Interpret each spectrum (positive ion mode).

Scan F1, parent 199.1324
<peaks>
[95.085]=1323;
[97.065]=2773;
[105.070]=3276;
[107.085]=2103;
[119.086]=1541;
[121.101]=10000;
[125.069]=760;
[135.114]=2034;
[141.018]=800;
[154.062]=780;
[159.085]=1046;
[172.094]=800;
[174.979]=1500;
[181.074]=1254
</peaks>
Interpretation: Ion formula C11H19O3+; adduct and structure open. Elutes at 154 s.
Assigned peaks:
95.085 C7H11+
97.065 C6H9O+
105.070 C8H9+ loss of C3H10O3
107.085 C8H11+ loss of C3H8O3
119.086 C9H11+ loss of C2H8O3
121.101 C9H13+ loss of C2H6O3

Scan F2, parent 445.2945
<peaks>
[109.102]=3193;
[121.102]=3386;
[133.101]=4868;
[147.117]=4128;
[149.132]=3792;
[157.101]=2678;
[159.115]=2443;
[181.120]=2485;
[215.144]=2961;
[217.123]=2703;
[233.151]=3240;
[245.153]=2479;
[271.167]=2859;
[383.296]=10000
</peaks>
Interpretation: Ion formula C27H41O5+; adduct and structure open. Elutes at 308 s.
Assigned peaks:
109.102 C8H13+
121.102 C9H13+
133.101 C10H13+
147.117 C11H15+
149.132 C11H17+
157.101 C12H13+
217.123 C14H17O2+
245.153 C16H21O2+
383.296 C26H39O2+ loss of CH2O3

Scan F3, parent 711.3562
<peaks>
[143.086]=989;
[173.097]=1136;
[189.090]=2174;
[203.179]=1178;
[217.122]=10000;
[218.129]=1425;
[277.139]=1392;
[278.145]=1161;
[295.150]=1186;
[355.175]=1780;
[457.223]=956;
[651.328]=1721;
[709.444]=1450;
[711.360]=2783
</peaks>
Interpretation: Formula only (level 4): C39H44F2N8O3, [M+H]+. Elutes at 401 s.
Assigned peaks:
173.097 C9H14FO2+
203.179 C15H23+
278.145 C15H18F2N3+
457.223 C27H29N4O3+
651.328 C38H41F2N6O2+ loss of CH4N2O
711.360 precursor

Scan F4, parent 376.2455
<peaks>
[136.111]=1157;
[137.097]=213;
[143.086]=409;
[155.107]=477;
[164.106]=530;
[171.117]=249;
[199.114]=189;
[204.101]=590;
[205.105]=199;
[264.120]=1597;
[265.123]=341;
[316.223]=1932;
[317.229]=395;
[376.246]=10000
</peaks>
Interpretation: Ion formula C20H35NNaO4+; adduct and structure open. Another ion of the same compound would help confirm this. Elutes at 410 s.
Assigned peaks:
143.086 C11H11+
155.107 C9H15O2+
164.106 C10H14NO+
171.117 C13H15+
264.120 C12H19NNaO4+
316.223 C18H31NNaO2+ loss of C2H4O2
376.246 precursor

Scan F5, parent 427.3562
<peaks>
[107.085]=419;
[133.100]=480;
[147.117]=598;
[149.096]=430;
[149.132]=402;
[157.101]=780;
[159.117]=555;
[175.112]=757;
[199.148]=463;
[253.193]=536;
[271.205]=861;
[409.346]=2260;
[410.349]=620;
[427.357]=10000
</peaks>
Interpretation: C29H47O2+; most likely C29H46O2 as [M+H]+. No structure assigned. Likely class: Steroids and steroid derivatives. Elutes at 507 s.
Assigned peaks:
107.085 C8H11+
133.100 C10H13+
147.117 C11H15+
149.096 C10H13O+
149.132 C11H17+
157.101 C12H13+
159.117 C12H15+
175.112 C12H15O+
199.148 C15H19+
271.205 C19H27O+
409.346 C29H45O+ loss of H2O
427.357 precursor

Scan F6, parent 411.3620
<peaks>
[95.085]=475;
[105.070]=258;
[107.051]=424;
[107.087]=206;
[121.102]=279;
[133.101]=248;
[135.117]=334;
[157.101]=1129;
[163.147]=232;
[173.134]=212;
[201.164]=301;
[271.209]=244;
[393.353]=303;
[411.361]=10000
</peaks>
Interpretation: Ion formula C29H47O+; adduct and structure open. Likely class: Steroids and steroid derivatives. Elutes at 550 s.
Assigned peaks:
95.085 C7H11+
105.070 C8H9+
121.102 C9H13+
133.101 C10H13+
135.117 C10H15+
157.101 C12H13+
201.164 C15H21+
393.353 C29H45+ loss of H2O
411.361 precursor
Chance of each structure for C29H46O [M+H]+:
0.14 CCC(C=CC(C)C1CCC2C3C=CC4CC(O)CCC4(C)C3=CCC12C)C(C)C
0.12 C=C(CCC(C)C1CC1C)C1CCC2C3CC=C4CC(O)CCC4(C)C3CCC12C
0.06 C=C(C(C)C)C1CC1C(C)C1CCC2C3CC=C4CC(O)CCC4(C)C3CCC12C
0.05 dehydrostigmasterol, CCC(C=CC(C)C1CCC2C3CC=C4CC(O)C=CC4(C)C3CCC12C)C(C)C
0.63 none of these

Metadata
Source: Atta texana
Instrument: maXis
Sample metadata: material: fungus garden; setting: fungus garden layer B; extract: dichloromethane-methanol (2:1); method: C18 reversed phase LC, maXis Q-TOF, ESI positive
Study: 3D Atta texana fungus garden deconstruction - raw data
